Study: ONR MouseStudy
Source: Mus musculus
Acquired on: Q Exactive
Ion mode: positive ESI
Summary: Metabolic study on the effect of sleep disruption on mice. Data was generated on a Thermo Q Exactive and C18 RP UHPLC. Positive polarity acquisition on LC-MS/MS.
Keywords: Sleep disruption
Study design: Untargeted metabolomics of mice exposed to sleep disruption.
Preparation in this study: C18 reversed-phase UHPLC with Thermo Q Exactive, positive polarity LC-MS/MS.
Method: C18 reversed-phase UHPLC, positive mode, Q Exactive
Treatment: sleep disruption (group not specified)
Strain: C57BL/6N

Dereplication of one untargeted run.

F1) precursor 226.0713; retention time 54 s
LARGE, >33% | 70.0655 [C4H8N+] / 136.0759 [C8H10NO+ (C2H2O4 lost)] / 152.0706 [C8H10NO2+ (C2H2O3 lost)] / 180.0654 [C9H10NO3+ (CH2O2 lost)] / 182.0812 [C9H12NO3+ (CO2 lost)] / 226.0712 [C10H12NO5+ precursor]
MEDIUM, 8-33% | 94.0652 [C6H8N+] / 96.0057 / 120.0808 [C8H10N+] / 126.0550 [C6H8NO2+] / 137.0709 / 182.0577 [C9H10O4+•] / 209.1298 / 210.0536 [C10H10O5+•]
Interpretation: C10H12NO5+; most likely C10H11NO5 as [M+H]+. No structure assigned.
Structure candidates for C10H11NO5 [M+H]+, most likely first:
10% 4-Amino-4-deoxyprephenic acid, NC1C=CC(CC(=O)C(=O)O)(C(=O)O)C=C1
90% not listed

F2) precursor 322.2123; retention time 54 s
LARGE, >33% | 177.0546 [C10H9O3+] / 322.2122 [C17H28N3O3+ precursor]
MEDIUM, 8-33% | 72.0810 [C4H10N+] / 145.0284 [C9H5O2+] / 146.1651 [C7H20N3+] / 178.0580 / 234.1126 [C13H16NO3+ (C4H12N2 lost)] / 248.1280 [C14H18NO3+ (C3H10N2 lost)] / 305.1848 [C17H25N2O3+ (NH3 lost)]
SMALL, <8% | 112.1121 [C7H14N+] / 129.1386 [C7H17N2+] / 155.1178 [C8H15N2O+] / 261.0840
Interpretation: C17H28N3O3+; most likely C17H27N3O3 as [M+H]+. No structure assigned.
Structure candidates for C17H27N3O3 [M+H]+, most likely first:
30% COc1cc(C=CC(=O)NCCCCNCCCN)ccc1O
7% COc1cc(C=CC(=O)NCCCNCCCCN)ccc1O (in silico)
63% not listed

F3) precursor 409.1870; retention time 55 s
LARGE, >33% | 188.0704 [C11H10NO2+]
MEDIUM, 8-33% | 146.0600 [C9H8NO+] / 189.0738 / 205.0971 [C11H13N2O2+]
SMALL, <8% | 159.0917 / 206.1005
Interpretation: Composition C22H25N4O4+; not identified further.
Structure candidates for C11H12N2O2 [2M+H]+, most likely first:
30% Tryptophan, NC(Cc1c[nH]c2ccccc12)C(=O)O
70% not listed

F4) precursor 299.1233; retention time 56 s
LARGE, >33% | 194.0811 [C10H12NO3+] / 221.0921 [C11H13N2O3+ (C2H6O3 lost)] / 222.0762 [C11H12NO4+ (C2H7NO2 lost)] / 239.1025 [C11H15N2O4+ (C2H4O2 lost)] / 246.0758 [C13H12NO4+ (2 H2O + NH3 lost)] / 264.0862 [C13H14NO5+ (H2O + NH3 lost)]
MEDIUM, 8-33% | 87.0441 [C4H7O2+] / 116.0706 [C5H10NO2+] / 160.0757 [C10H10NO+] / 178.0862 [C10H12NO2+] / 204.0655 [C11H10NO3+ (C2H9NO3 lost)] / 223.0795 / 236.0918 [C12H14NO4+ (CH5NO2 lost)] / 265.0896
Interpretation: Tentative composition C13H19N2O6+.
Structure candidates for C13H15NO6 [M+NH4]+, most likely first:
16% O=C(O)CCc1cc(O)c2n(c1=O)C(C(=O)O)CCC2
84% not listed

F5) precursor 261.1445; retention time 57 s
LARGE, >33% | 86.0965 [C5H12N+] / 132.1018 [C6H14NO2+]
MEDIUM, 8-33% | 84.0445 [C4H6NO+] / 130.0498 [C5H8NO3+] / 198.1123 [C10H16NO3+ (CH5NO2 lost)] / 244.1177 [C11H18NO5+ (NH3 lost)] / 261.1448 [C11H21N2O5+ precursor]
SMALL, <8% | 87.0997 / 133.1053 / 170.1175 [C9H16NO2+ (C2H5NO3 lost)]
Interpretation: Neutral formula C11H20N2O5 ([M+H]+); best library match gamma-Glutamylleucine, SMILES CC(C)CC(NC(=O)CCC(N)C(=O)O)C(=O)O. A positional isomer or stereoisomer could give the same spectrum.

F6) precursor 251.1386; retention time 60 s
LARGE, >33% | 147.0440 [C9H7O2+]
MEDIUM, 8-33% | 58.0656 [C3H8N+] / 70.0654 [C4H8N+] / 72.0810 [C4H10N+] / 86.0965 [C5H12N+] / 88.0757 [C4H10NO+] / 101.1074 [C5H13N2+] / 104.1069 [C5H14NO+] / 105.1023 [C4H13N2O+] / 148.0474 / 204.1023 [C12H14NO2+ (CH5NO lost)] / 233.1286 [C13H17N2O2+ (H2O lost)] / 251.1389 [C13H19N2O3+ precursor]
SMALL, <8% | 107.0491 [C7H7O+]
Interpretation: C13H19N2O3+; most likely C13H18N2O3 as [M+H]+. No structure assigned.
Structure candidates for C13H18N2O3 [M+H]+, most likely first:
33% 1-Coumaroyl-2-hydroxyputrescine, NCCC(O)CNC(=O)C=Cc1ccc(O)cc1
67% not listed

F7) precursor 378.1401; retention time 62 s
LARGE, >33% | 140.0468 [C7H8O3+•] / 155.0703 [C8H11O3+] / 199.0600 [C9H11O5+]
MEDIUM, 8-33% | 85.0285 [C4H5O2+] / 123.0440 [C7H7O2+] / 147.0440 [C9H7O2+] / 151.0390 [C8H7O3+] / 181.0493 [C9H9O4+] / 200.0634 / 233.0267
SMALL, <8% | 95.0492 [C6H7O+] / 156.0740 / 169.0261 / 180.0866 [C6H14NO5+]
Interpretation: Glucosyringic acid, COc1cc(C(=O)O)cc(OC)c1OC1OC(CO)C(O)C(O)C1O or a close isomer (C15H20O10, [M+NH4]+). Class: Tannins.
Structure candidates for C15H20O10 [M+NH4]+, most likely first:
40% Glucosyringic acid, COc1cc(C(=O)O)cc(OC)c1OC1OC(CO)C(O)C(O)C1O
12% Benzoic acid + 1O, 2MeO, O-Hex, COc1cc(C(=O)OC2OC(CO)C(O)C(O)C2O)cc(OC)c1O
48% not listed

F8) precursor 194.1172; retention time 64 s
LARGE, >33% | 135.0440 [C8H7O2+ (C3H9N lost)] / 194.1172 [C11H16NO2+ precursor]
MEDIUM, 8-33% | 58.0656 [C3H8N+] / 70.0655 [C4H8N+] / 81.0337 [C5H5O+] / 105.0698 [C8H9+ (C3H7NO2 lost)] / 109.0284 [C6H5O2+ (C5H11N lost)] / 145.0283 / 177.0544
SMALL, <8% | 89.0598 / 107.0493 [C7H7O+ (C4H9NO lost)] / 134.0962 [C9H12N+ (C2H4O2 lost)] / 136.0472 / 149.0601 [C9H9O2+ (C2H7N lost)]
Interpretation: Composition C11H16NO2+; not identified further.
Structure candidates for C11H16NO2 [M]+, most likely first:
30% (4-carboxyphenyl)methyl-trimethylazanium, C[N+](C)(C)Cc1ccc(C(=O)O)cc1
4% (3-carboxyphenyl)methyl-trimethylazanium, C[N+](C)(C)Cc1cccc(C(=O)O)c1
66% not listed

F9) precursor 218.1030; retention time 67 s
LARGE, >33% | 57.0704 [C4H9+] / 88.0394 [C3H6NO2+] / 134.0448 [C4H8NO4+ (C5H8O lost)] / 137.0597 [C8H9O2+ (CH7NO3 lost)] / 154.1226 / 200.1280
MEDIUM, 8-33% | 74.0240 [C2H4NO2+] / 85.0649 [C5H9O+] / 86.0965 [C5H12N+] / 116.0342 [C4H6NO3+] / 147.0443 [C9H7O2+ (H9NO3 lost)] / 160.0758 / 172.1333 / 191.0699
Interpretation: C9H16NO5+; most likely C9H15NO5 as [M+H]+. No structure assigned.
Structure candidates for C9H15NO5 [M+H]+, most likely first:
16% 2-(pentanoylamino)butanedioic acid, CCCCC(=O)NC(CC(=O)O)C(=O)O (in silico)
9% 2-(3-methylbutanoylamino)butanedioic acid, CC(C)CC(=O)NC(CC(=O)O)C(=O)O
75% not listed

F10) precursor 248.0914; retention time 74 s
LARGE, >33% | 202.0862 [C12H12NO2+ (CH2O2 lost)]
MEDIUM, 8-33% | 119.0493 [C8H7O+] / 123.0441 [C7H7O2+] / 147.0438 [C9H7O2+] / 165.0548 [C9H9O3+ (C4H5NO lost)] / 203.0897
SMALL, <8% | 70.0655 / 85.0286 / 86.0966 / 98.9753 / 124.0873 / 136.0754 [C8H10NO+] / 200.0700 [C12H10NO2+ (CH4O2 lost)] / 248.0911 [C13H14NO4+ precursor]
Interpretation: Composition C13H14NO4+; not identified further.

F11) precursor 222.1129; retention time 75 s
LARGE, >33% | 58.0656 [C3H8N+] / 119.0492 [C8H7O+] / 178.1227 [C11H16NO+ (CO2 lost)] / 222.1123 [C12H16NO3+ precursor]
MEDIUM, 8-33% | 83.0857 [C6H11+] / 85.0648 [C5H9O+] / 91.0540 [C7H7+] / 107.0854 [C8H11+] / 135.0440 [C8H7O2+ (C4H9NO lost)] / 137.0456 / 163.0391 [C9H7O3+ (C3H9N lost)] / 177.0536 [C10H9O3+ (C2H7N lost)] / 192.0780 [C11H12O3+•]
SMALL, <8% | 205.1331
Interpretation: Composition C12H16NO3+; not identified further.

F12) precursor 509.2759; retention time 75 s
LARGE, >33% | 112.1121 [C7H14N+] / 129.1386 [C7H17N2+] / 364.1178 [C21H18NO5+] / 509.2758 [C28H37N4O5+ precursor]
MEDIUM, 8-33% | 84.0809 [C5H10N+] / 307.0592 [C18H11O5+] / 365.1214 / 435.1913 [C25H27N2O5+ (C3H10N2 lost)]
SMALL, <8% | 58.0656 [C3H8N+] / 72.0811 [C4H10N+] / 113.1153 / 130.1422 / 155.1178 [C8H15N2O+] / 492.2492 [C28H34N3O5+ (NH3 lost)]
Interpretation: C28H37N4O5+; most likely C28H36N4O5 as [M+H]+. No structure assigned.

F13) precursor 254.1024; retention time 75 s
LARGE, >33% | 146.0600 [C9H8NO+] / 176.0705 [C10H10NO2+ (C2H6O3 lost)] / 218.0814 [C12H12NO3+ (2 H2O lost)]
MEDIUM, 8-33% | 97.0283 [C5H5O2+] / 110.0601 [C6H8NO+] / 110.0713 / 112.1120 / 123.0551 / 136.0756 [C8H10NO+] / 148.0755 [C9H10NO+] / 156.0769 / 177.0746 / 236.0915 [C12H14NO4+ (H2O lost)] / 254.1021 [C12H16NO5+ precursor]
Interpretation: Composition C12H16NO5+; not identified further.

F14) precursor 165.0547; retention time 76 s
LARGE, >33% | 147.0440 [C9H7O2+ (H2O lost)]
MEDIUM, 8-33% | 119.0492 [C8H7O+ (CH2O2 lost)] / 148.0475
SMALL, <8% | 91.0542 [C7H7+ (C2H2O3 lost)] / 120.0808
Interpretation: Composition C9H9O3+; not identified further.

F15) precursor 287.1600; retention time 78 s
LARGE, >33% | 70.0654 [C4H8N+] / 72.0811 [C4H10N+] / 84.0808 [C5H10N+] / 86.0965 [C5H12N+] / 115.0866 [C5H11N2O+] / 116.0706 [C5H10NO2+] / 129.1024 [C6H13N2O+] / 180.1383 [C11H18NO+] / 206.1177 [C12H16NO2+ (CH7NO3 lost)] / 224.1281 [C12H18NO3+ (CH5NO2 lost)] / 287.1612 [C13H23N2O5+ precursor]
MEDIUM, 8-33% | 127.0867 [C6H11N2O+] / 140.0343 [C6H6NO3+] / 172.1335 [C9H18NO2+]
Interpretation: C13H23N2O5+; most likely C13H22N2O5 as [M+H]+. No structure assigned.

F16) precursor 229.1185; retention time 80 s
LARGE, >33% | 86.0965 [C5H12N+] / 116.0706 [C5H10NO2+] / 141.1021 [C7H13N2O+ (C3H4O3 lost)] / 169.0973 [C8H13N2O2+ (C2H4O2 lost)] / 211.1077 [C10H15N2O3+ (H2O lost)]
MEDIUM, 8-33% | 70.0654 [C4H8N+] / 72.0810 [C4H10N+] / 85.0397 [C3H5N2O+] / 113.0346 [C4H5N2O2+] / 113.1073 [C6H13N2+] / 127.0323 / 130.0862 [C6H12NO2+ (C4H5NO2 lost)] / 186.1059 / 212.1107
Interpretation: C10H17N2O4+; most likely C10H16N2O4 as [M+H]+. No structure assigned.
Structure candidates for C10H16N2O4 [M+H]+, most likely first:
17% CC(C)CC1NC(=O)C(CC(=O)O)NC1=O
4% 2-(5-butan-2-yl-3,6-dioxopiperazin-2-yl)acetic acid, CCC(C)C1NC(=O)C(CC(=O)O)NC1=O (in silico)
79% not listed

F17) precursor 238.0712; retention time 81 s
LARGE, >33% | 238.0710 [C11H12NO5+ precursor]
MEDIUM, 8-33% | 70.0654 [C4H8N+] / 72.0811 / 86.0965 / 89.0596 / 107.0490 [C7H7O+] / 120.0806 [C8H10N+] / 121.0649 [C8H9O+] / 147.0440 [C9H7O2+ (C2H5NO3 lost)] / 161.0598 [C10H9O2+ (CH3NO3 lost)] / 165.0547 [C9H9O3+ (C2H3NO2 lost)] / 191.0333 [C10H7O4+ (CH5NO lost)] / 192.0634 / 220.0608 [C11H10NO4+ (H2O lost)]
Interpretation: Composition C11H12NO5+; not identified further.

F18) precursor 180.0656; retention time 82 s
LARGE, >33% | 108.0443 [C6H6NO+ (C3H4O2 lost)] / 134.0600 [C8H8NO+ (CH2O2 lost)] / 152.0706 [C8H10NO2+ (CO lost)]
MEDIUM, 8-33% | 72.0810 / 84.0809 / 106.0651 [C7H8N+ (C2H2O3 lost)] / 120.0807 / 180.0654 [C9H10NO3+ precursor]
SMALL, <8% | 79.0544 [C6H7+] / 80.0496 [C5H6N+] / 109.0477 / 121.0647 [C8H9O+ (CHNO2 lost)] / 135.0439 [C8H7O2+ (CH3NO lost)] / 153.0740
Interpretation: Composition C9H10NO3+; not identified further.
Structure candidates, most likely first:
12% 2-[2-formyl-5-(hydroxymethyl)pyrrol-1-yl]propanoic acid, CC(C(=O)O)n1c(C=O)ccc1CO as [M+H-H2O]+ (in silico)
8% CC1C(=O)OCc2ccc(C=O)n21 as [M+H]+
80% not listed

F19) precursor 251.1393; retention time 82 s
LARGE, >33% | 120.0807 [C8H10N+] / 166.0863 [C9H12NO2+ (C4H7NO lost)] / 188.1069 [C12H14NO+ (CH5NO2 lost)] / 234.1124 [C13H16NO3+ (NH3 lost)]
MEDIUM, 8-33% | 86.0601 [C4H8NO+] / 86.0965 [C5H12N+] / 104.1069 [C5H14NO+] / 131.0491 [C9H7O+] / 189.1104 / 235.1160 / 251.1391 [C13H19N2O3+ precursor]
SMALL, <8% | 103.0540 [C8H7+] / 121.0840 / 149.0597 [C9H9O2+]
Interpretation: C13H19N2O3+; most likely C13H18N2O3 as [M+H]+. No structure assigned.
Structure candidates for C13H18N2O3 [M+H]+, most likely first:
21% 2-(4-aminobutanoylamino)-3-phenylpropanoic acid, NCCCC(=O)NC(Cc1ccccc1)C(=O)O (in silico)
79% not listed

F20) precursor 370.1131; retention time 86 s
LARGE, >33% | 162.0550 [C9H8NO2+] / 190.0498 [C10H8NO3+] / 208.0605 [C10H10NO4+]
MEDIUM, 8-33% | 85.0285 [C4H5O2+] / 163.0585
SMALL, <8% | 69.0339 / 97.0284 [C5H5O2+] / 127.0390 [C6H7O3+] / 191.0532 / 204.0656 / 209.0638
Interpretation: C16H20NO9+; most likely C16H19NO9 as [M+H]+. No structure assigned.
Structure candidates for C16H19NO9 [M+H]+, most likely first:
15% 7-hydroxy-2-oxindole-3-acetic acid beta-glucoside, O=C(O)CC1C(=O)Nc2c(OC3OC(CO)C(O)C(O)C3O)cccc21
85% not listed

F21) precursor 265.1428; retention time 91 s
LARGE, >33% | 105.0699 [C8H9+] / 119.0855 [C9H11+] / 135.0803 [C9H11O+] / 159.0805 [C11H11O+] / 159.1168 [C12H15+] / 161.0961 [C11H13O+] / 165.0910 [C10H13O2+] / 175.0753 [C11H11O2+ (C4H10O2 lost)] / 175.1115 [C12H15O+ (C3H6O3 lost)] / 187.1116 [C13H15O+ (C2H6O3 lost)] / 201.1272 [C14H17O+ (CH2O2 + H2O lost)] / 203.1064 [C13H15O2+ (C2H6O2 lost)] / 247.1325 [C15H19O3+ (H2O lost)] / 265.1428 [C15H21O4+ precursor]
Interpretation: Composition C15H21O4+; not identified further.

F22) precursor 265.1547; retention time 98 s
LARGE, >33% | 177.0546 [C10H9O3+ feruloyl acylium]
MEDIUM, 8-33% | 145.0283 [C9H5O2+] / 178.0579 / 265.1543 [C14H21N2O3+ precursor]
SMALL, <8% | 72.0810 [C4H10N+ (*CCCCN)] / 89.1074 [C4H13N2+ (*NCCCCN)] / 122.0712 / 248.1279 [C14H18NO3+ (NH3 lost)]
Interpretation: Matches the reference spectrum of Feruloylputrescine. Formula C14H20N2O3, ion [M+H]+, structure COc1cc(C=CC(=O)NCCCCN)ccc1O.

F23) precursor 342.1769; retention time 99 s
LARGE, >33% | 117.0910 [C6H13O2+] / 127.0753 [C7H11O2+]
MEDIUM, 8-33% | 86.0965 / 99.0804 [C6H11O+] / 147.0440 [C9H7O2+] / 163.0965 [C7H15O4+]
SMALL, <8% | 70.0654 / 72.0811 / 84.0809 / 85.0285 [C4H5O2+] / 109.0649 [C7H9O+] / 118.0942 / 163.0390 [C9H7O3+] / 181.0494 [C9H9O4+]
Interpretation: C13H28NO9+; most likely C13H24O9 as [M+NH4]+. No structure assigned.

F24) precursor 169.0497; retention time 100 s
LARGE, >33% | 141.0545 [C7H9O3+ (CO lost)] / 169.0495 [C8H9O4+ precursor]
MEDIUM, 8-33% | 109.0284 [C6H5O2+ (C2H4O2 lost)] / 111.0440 [C6H7O2+ (C2H2O2 lost)] / 126.0311 [C6H6O3+•] / 126.0549 / 151.0390 [C8H7O3+ (H2O lost)] / 152.0705
SMALL, <8% | 81.0336 [C5H5O+ (C3H4O3 lost)] / 123.0439 [C7H7O2+ (CH2O2 lost)] / 125.0596 [C7H9O2+ (CO2 lost)] / 127.0395 [C6H7O3+ (C2H2O lost)] / 142.0576 / 154.0260
Interpretation: C8H9O4+; most likely C8H8O4 as [M+H]+. No structure assigned.
Structure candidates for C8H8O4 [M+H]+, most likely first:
30% 2,6-Dimethoxyquinone, COC1=CC(=O)C=C(OC)C1=O
17% 2,5-Dimethoxy-1,4-benzoquinone, COC1=CC(=O)C(OC)=CC1=O
9% 4,5-dimethoxycyclohexa-3,5-diene-1,2-dione, COC1=CC(=O)C(=O)C=C1OC
5% 3,5-dimethoxycyclohexa-3,5-diene-1,2-dione, COC1=CC(=O)C(=O)C(OC)=C1
39% not listed

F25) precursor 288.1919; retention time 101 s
LARGE, >33% | 86.0965 [C5H12N+] / 91.0543 [C7H7+] / 129.1022 [C6H13N2O+]
MEDIUM, 8-33% | 70.0654 [C4H8N+] / 72.0810 [C4H10N+] / 85.0285 [C4H5O2+] / 97.0284 [C5H5O2+] / 127.0389 [C6H7O3+] / 132.1019 [C6H14NO2+] / 143.1179 [C7H15N2O+] / 145.0496 [C6H9O4+] / 157.0972 [C7H13N2O2+] / 177.0546 / 271.1648 [C13H23N2O4+ (NH3 lost)]
Interpretation: Formula only (level 4): C13H25N3O4, [M+H]+.

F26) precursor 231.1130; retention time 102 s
LARGE, >33% | 158.0965 [C11H12N+ (C2H3NO2 lost)]
MEDIUM, 8-33% | 130.0651 [C9H8N+ indolylmethyl (quinolinium)] / 146.0600 [C9H8NO+ (C4H7NO lost)] / 159.1003 / 168.0808 [C12H10N+ (CH5NO2 lost)] / 188.0705 [C11H10NO2+ (C2H5N lost)] / 214.0863 [C13H12NO2+ (NH3 lost)] / 231.1126 [C13H15N2O2+ precursor]
SMALL, <8% | 74.0239 [C2H4NO2+] / 86.0965 / 102.0549 [C4H8NO2+] / 144.0807 [C10H10N+ (C3H5NO2 lost)] / 154.0651 [C11H8N+ (C2H7NO2 lost)] / 215.0900
Interpretation: Level 2: Tetrahydroharman-3-carboxylic acid | C13H14N2O2 | [M+H]+ | CC1NC(C(=O)O)Cc2c1[nH]c1ccccc21

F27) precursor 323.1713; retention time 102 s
LARGE, >33% | 177.0546 [C10H9O3+] / 323.1710 [C15H23N4O4+ precursor]
MEDIUM, 8-33% | 70.0654 [C4H8N+] / 86.0965 [C5H12N+] / 129.1134 [C5H13N4+] / 145.0284 [C9H5O2+] / 178.0580 / 305.1602 [C15H21N4O3+ (H2O lost)]
SMALL, <8% | 60.0561 / 72.0810 [C4H10N+] / 84.0809 [C5H10N+] / 110.0714 [C5H8N3+] / 112.0870 [C5H10N3+] / 147.1241 [C5H15N4O+]
Interpretation: C15H23N4O4+; most likely C15H22N4O4 as [M+H]+. No structure assigned.

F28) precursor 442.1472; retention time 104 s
LARGE, >33% | 295.0931
MEDIUM, 8-33% | 70.0654 / 120.0443 [C7H6NO+] / 176.0566 [C7H6N5O+] / 296.0966 / 313.1034 [C14H13N6O3+]
SMALL, <8% | 72.0811 / 84.0809 / 85.0285 / 86.0965 / 127.0391 / 129.1021 / 136.0756
Interpretation: Formula C19H19N7O6, ion [M+H]+. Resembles folic acid (Nc1nc(=O)c2nc(CNc3ccc(C(=O)NC(CCC(=O)O)C(=O)O)cc3)cnc2[nH]1) but not peak for peak; possibly an isomer.

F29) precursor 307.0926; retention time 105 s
LARGE, >33% | 130.0651 [C9H8N+] / 157.0761 [C10H9N2+] / 158.0601 [C10H8NO+] / 175.0866 [C10H11N2O+] / 261.0867 [C13H13N2O4+ (CH2O2 lost)]
MEDIUM, 8-33% | 85.0285 [C4H5O2+] / 86.0965 / 103.0389 [C4H7O3+] / 127.0389 [C6H7O3+] / 159.0636 / 201.0656 [C11H9N2O2+] / 243.0764 [C13H11N2O3+ (CH2O2 + H2O lost)] / 262.0898 / 289.0815 [C14H13N2O5+ (H2O lost)]
Interpretation: C14H15N2O6+; most likely C14H14N2O6 as [M+H]+. No structure assigned.

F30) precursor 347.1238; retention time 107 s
LARGE, >33% | 211.0864 [C13H11N2O+] / 239.0815 [C14H11N2O2+] / 293.0914 [C17H13N2O3+ (3 H2O lost)] / 301.1175 [C16H17N2O4+ (CH2O2 lost)] / 311.1019 [C17H15N2O4+ (2 H2O lost)] / 329.1128 [C17H17N2O5+ (H2O lost)] / 347.1238 [C17H19N2O6+ precursor]
MEDIUM, 8-33% | 86.0965 [C5H12N+] / 105.0335 [C7H5O+] / 153.0545 [C8H9O3+] / 185.0809 [C9H13O4+] / 283.1071 [C16H15N2O3+ (CH2O2 + H2O lost)] / 312.1050 / 330.1157
Interpretation: C17H19N2O6+; most likely C17H18N2O6 as [M+H]+. No structure assigned. Class: Harmala alkaloids.
Structure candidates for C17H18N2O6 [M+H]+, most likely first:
13% O=C(O)c1cc2c([nH]c3ccccc32)c(C(O)CC(O)C(O)CO)n1 (in silico)
4% O=C(O)C(O)CC(O)C(O)C(O)c1nccc2c1[nH]c1ccccc12 (in silico)
83% not listed
